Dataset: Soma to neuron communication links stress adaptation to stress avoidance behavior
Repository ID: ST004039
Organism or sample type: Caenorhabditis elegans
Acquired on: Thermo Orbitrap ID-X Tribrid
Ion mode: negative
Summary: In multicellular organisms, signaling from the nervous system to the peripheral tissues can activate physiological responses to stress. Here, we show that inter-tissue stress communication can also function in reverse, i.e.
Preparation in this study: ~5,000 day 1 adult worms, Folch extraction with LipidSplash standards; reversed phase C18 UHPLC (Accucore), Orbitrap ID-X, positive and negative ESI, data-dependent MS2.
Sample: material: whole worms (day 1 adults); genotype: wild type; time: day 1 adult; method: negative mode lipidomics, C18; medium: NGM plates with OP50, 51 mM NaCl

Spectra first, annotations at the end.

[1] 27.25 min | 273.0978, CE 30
strong (>30%): 59.0138 [C2H3O2-] 87.0089 [C3H3O3-] 99.1173 213.0769 [C10H13O5- loss of C2H4O2] 273.0989 [C12H17O7- precursor]
medium (5-30%): 96.0821 128.0616 130.8766
[2] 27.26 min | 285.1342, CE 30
strong (>30%): 59.0138 [C2H3O2-] 87.0086 [C3H3O3-] 121.0303 [C7H5O2-]
[3] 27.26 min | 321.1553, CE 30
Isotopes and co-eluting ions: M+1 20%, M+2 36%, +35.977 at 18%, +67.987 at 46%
strong (>30%): 57.0343 [C3H5O-] 59.0138 [C2H3O2-] 113.0614 [C6H9O2-] 184.9930
[4] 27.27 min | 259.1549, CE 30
strong (>30%): 59.0138 [C2H3O2-] 87.0090 [C3H3O3-] 259.1548 [C13H23O5- precursor]
[5] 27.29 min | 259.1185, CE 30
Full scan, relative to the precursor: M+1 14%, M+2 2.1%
strong (>30%): 59.0139 [C2H3O2-] 87.0087 [C3H3O3-] 259.1196 [C12H19O6- precursor]
medium (5-30%): 73.0356 171.2010 235.0698
[6] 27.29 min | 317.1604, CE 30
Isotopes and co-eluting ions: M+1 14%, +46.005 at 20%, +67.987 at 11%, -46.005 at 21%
strong (>30%): 59.0138 [C2H3O2-] 99.0450 [C5H7O2-]
medium (5-30%): 87.0084 [C3H3O3-] 113.0605 [C6H9O2-] 234.9763 235.9732
[7] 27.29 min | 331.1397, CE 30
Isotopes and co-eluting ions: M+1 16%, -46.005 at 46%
strong (>30%): 59.0138 [C2H3O2-]
medium (5-30%): 60.0425 96.9629 101.9713 137.1442 271.1183 [C13H19O6- loss of C2H4O2]
[8] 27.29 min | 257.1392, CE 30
strong (>30%): 57.0344 [C3H5O-] 87.0087 [C3H3O3-] 97.0656 [C6H9O-] 109.0666 [C7H9O-] 156.9448 257.1391 [C13H21O5- precursor]
[9] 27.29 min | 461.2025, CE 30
strong (>30%): 57.0344 [C3H5O-] 59.0140 [C2H3O2-] 113.0611 [C6H9O2-]
medium (5-30%): 167.9811 400.0720
[10] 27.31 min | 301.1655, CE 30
strong (>30%): 59.0138 [C2H3O2-] 87.0090 [C3H3O3-]
medium (5-30%): 101.8856
[11] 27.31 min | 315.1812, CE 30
strong (>30%): 59.0139 [C2H3O2-]
medium (5-30%): 74.9518 87.0087 [C3H3O3-] 262.2042
[12] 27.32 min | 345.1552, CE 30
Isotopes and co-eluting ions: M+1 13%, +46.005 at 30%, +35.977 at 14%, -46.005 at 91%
strong (>30%): 59.0138 [C2H3O2-] 87.0086 [C3H3O3-] 345.1538 [C16H25O8- precursor]
medium (5-30%): 57.0345 [C3H5O-] 73.0293 [C3H5O2-] 97.0656 [C6H9O-] 99.0451 [C5H7O2-] 113.0606 [C6H9O2-] 143.0713 [C7H11O3-] 159.0666 [C7H11O4-] 267.1244 [C14H19O5- loss of C2H6O3] 285.1352 [C14H21O6- loss of C2H4O2]
weak (<5%): 61.9884 71.0139 [C3H3O2-] 87.0453 [C4H7O2-] 89.0246 95.0504 [C6H7O-] 97.0295 111.0452 121.0299 125.0612 129.0564 [C6H9O3-] 139.0768 169.0870 263.0440 280.9843 285.1719
[13] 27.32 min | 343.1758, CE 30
strong (>30%): 59.0139 [C2H3O2-] 87.0083 [C3H3O3-] 294.8468
medium (5-30%): 178.9507
[14] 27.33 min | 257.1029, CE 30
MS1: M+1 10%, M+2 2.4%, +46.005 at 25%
strong (>30%): 57.0346 [C3H5O-] 59.0138 [C2H3O2-] 87.0087 [C3H3O3-] 97.0658 [C6H9O-] 137.0610 [C8H9O2-] 139.0766 [C8H11O2-] 153.0921 [C9H13O2-] 155.0714 [C8H11O3-] 239.0932 [C12H15O5- loss of H2O] 257.1036 [C12H17O6- precursor]
medium (5-30%): 73.0295 [C3H5O2-] 83.0498 [C5H7O-] 85.0297 [C4H5O2-] 87.0451 [C4H7O2-] 99.0451 [C5H7O2-] 111.0450 [C6H7O2-] 111.0818 [C7H11O-] 113.0608 [C6H9O2-] 115.0399 [C5H7O3-] 121.0660 [C8H9O-] 125.0608 [C7H9O2-] 127.0404 [C6H7O3-] 127.0766 [C7H11O2-] 151.1131 [C10H15O-] 153.0558 [C8H9O3-] 173.0450 [C7H9O5- loss of C5H8O] 177.0921 [C11H13O2- loss of CH4O4] 195.1031 [C11H15O3- loss of CH2O3] 195.1398 195.1760 197.0815 [C10H13O4- loss of C2H4O2] 213.1131 [C11H17O4- loss of CO2] 213.1505 215.0931 [C10H15O5- loss of C2H2O] 239.1661 240.8710
[15] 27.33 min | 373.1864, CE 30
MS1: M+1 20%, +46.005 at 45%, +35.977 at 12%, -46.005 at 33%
strong (>30%): 59.0140 [C2H3O2-]
medium (5-30%): 87.0089 [C3H3O3-] 110.9930 [CH3O6-] 152.8262
[16] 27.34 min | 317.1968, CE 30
strong (>30%): 59.0138 [C2H3O2-] 99.0453 [C5H7O2-]
medium (5-30%): 57.0346 [C3H5O-] 87.0091 [C3H3O3-] 113.0607 [C6H9O2-] 235.9742
[17] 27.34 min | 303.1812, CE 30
strong (>30%): 59.0139 [C2H3O2-] 87.0088 [C3H3O3-] 300.1213
medium (5-30%): 223.2724
[18] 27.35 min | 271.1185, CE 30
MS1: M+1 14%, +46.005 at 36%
strong (>30%): 59.0138 [C2H3O2-] 87.0086 [C3H3O3-] 183.1028 [C10H15O3- loss of C3H4O3] 271.1195 [C13H19O6- precursor]
medium (5-30%): 57.0346 [C3H5O-] 71.0140 [C3H3O2-] 73.0295 [C3H5O2-] 85.0297 [C4H5O2-] 87.0455 [C4H7O2-] 97.0298 [C5H5O2-] 97.0658 [C6H9O-] 99.0450 [C5H7O2-] 109.0661 [C7H9O-] 111.0451 [C6H7O2-] 113.0247 [C5H5O3-] 113.0612 [C6H9O2-] 123.0819 [C8H11O-] 125.0612 [C7H9O2-] 129.0556 [C6H9O3-] 137.0974 [C9H13O-] 139.0769 [C8H11O2-] 143.0720 [C7H11O3-] 151.0768 [C9H11O2-] 155.0714 [C8H11O3-] 165.0928 [C10H13O2-] 173.0457 [C7H9O5- loss of C6H10O] 185.9412 211.9194 213.1486 225.1871 227.1296 [C12H19O4- loss of CO2] 229.9300 253.1096 253.1809
weak (<5%): 167.9293 209.1191 [C12H17O3- loss of CH2O3]

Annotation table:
1 (273.0978): Composition C12H17O7-; not identified further.
2 (285.1342): Composition C14H21O6-; not identified further.
3 (321.1553): Composition C14H25O8-; not identified further.
4 (259.1549): Composition C13H23O5-; not identified further.
5 (259.1185): Composition C12H19O6-; not identified further.
Candidates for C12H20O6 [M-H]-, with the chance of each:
  8-[(2S,4S)-2,4-dihydroxy-3-oxooxolan-2-yl]octanoic acid, O=C(O)CCCCCCCC1(O)OCC(O)C1=O: 18%
  something else: 82%
6 (317.1604): Best ion formula, uncertain: C15H25O7-.
7 (331.1397): Composition C15H23O8-; not identified further.
8 (257.1392): Composition C13H21O5-; not identified further.
Candidates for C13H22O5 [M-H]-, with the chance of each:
  Ethyl 8-hydroxyhexylitaconate, C=C(C(=O)O)C(CCCC(O)CC)C(=O)OCC: 18%
  something else: 82%
9 (461.2025): Composition C21H33O11-; not identified further.
10 (301.1655): Composition C15H25O6-; not identified further.
11 (315.1812): Composition C16H27O6-; not identified further.
12 (345.1552): Composition C16H25O8-; not identified further.
13 (343.1758): Composition C17H27O7-; not identified further.
14 (257.1029): Composition C12H17O6-; not identified further.
15 (373.1864): Composition C18H29O8-; not identified further.
16 (317.1968): Composition C16H29O6-; not identified further.
17 (303.1812): Composition C15H27O6-; not identified further.
18 (271.1185): Composition C13H19O6-; not identified further.
